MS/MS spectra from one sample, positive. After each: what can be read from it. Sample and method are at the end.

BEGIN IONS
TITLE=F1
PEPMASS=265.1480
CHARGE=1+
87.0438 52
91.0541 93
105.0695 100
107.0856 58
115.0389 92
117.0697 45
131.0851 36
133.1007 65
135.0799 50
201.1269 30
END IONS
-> Composition C15H21O4+; not identified further. Observed at 272 s.
Annotated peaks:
201.1269: C14H17O+ (CH2O2 + H2O lost)
135.0799: C9H11O+
133.1007: C10H13+
131.0851: C10H11+
117.0697: C9H9+
115.0389: C5H7O3+
107.0856: C8H11+
105.0695: C8H9+
91.0541: C7H7+
87.0438: C4H7O2+

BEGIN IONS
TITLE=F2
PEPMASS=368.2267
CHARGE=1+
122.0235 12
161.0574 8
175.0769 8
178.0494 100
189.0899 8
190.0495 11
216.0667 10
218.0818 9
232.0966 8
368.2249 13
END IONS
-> Composition C23H30NO3+; not identified further. Observed at 279 s.
Annotated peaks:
368.2249: C23H30NO3+ precursor
232.0966: C13H14NO3+
218.0818: C12H12NO3+
190.0495: C10H8NO3+
189.0899: C12H13O2+
178.0494: C9H8NO3+
122.0235: C6H4NO2+

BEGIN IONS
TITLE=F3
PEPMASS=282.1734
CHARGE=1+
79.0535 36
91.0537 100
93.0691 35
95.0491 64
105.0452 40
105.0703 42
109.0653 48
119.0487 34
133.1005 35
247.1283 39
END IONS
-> Composition C15H24NO4+; not identified further. Observed at 277 s.
Annotated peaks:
133.1005: C10H13+
119.0487: C8H7O+
109.0653: C7H9O+
105.0703: C8H9+
95.0491: C6H7O+
93.0691: C7H9+
91.0537: C7H7+
79.0535: C6H7+

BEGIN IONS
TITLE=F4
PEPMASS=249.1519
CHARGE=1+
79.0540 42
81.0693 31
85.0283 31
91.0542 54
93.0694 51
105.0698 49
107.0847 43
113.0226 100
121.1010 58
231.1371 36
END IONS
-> Composition C15H21O3+; not identified further. Observed at 269 s.
Annotated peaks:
231.1371: C15H19O2+ (H2O lost)
121.1010: C9H13+
113.0226: C5H5O3+
107.0847: C8H11+
105.0698: C8H9+
93.0694: C7H9+
91.0542: C7H7+
85.0283: C4H5O2+
81.0693: C6H9+
79.0540: C6H7+

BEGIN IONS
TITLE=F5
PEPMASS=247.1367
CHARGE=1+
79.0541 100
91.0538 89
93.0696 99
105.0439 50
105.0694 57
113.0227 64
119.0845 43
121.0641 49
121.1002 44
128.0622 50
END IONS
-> The ion is best explained as C15H19O3+. Observed at 273 s.
Annotated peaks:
128.0622: C10H8+•
121.1002: C9H13+
121.0641: C8H9O+
119.0845: C9H11+
113.0227: C5H5O3+
105.0694: C8H9+
93.0696: C7H9+
91.0538: C7H7+
79.0541: C6H7+

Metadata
Organism: Stachybotrys
Acquired on: Xevo G2 Q-Tof
Study design: Saprobic Stachybotrys fungi isolated from semi-arid regions of Brazil were cultured with different additives, likely to induce spirolactam/spirolactone metabolites. Each treatment has a matching blank (medium) sample.
Project: Stachybotrys at
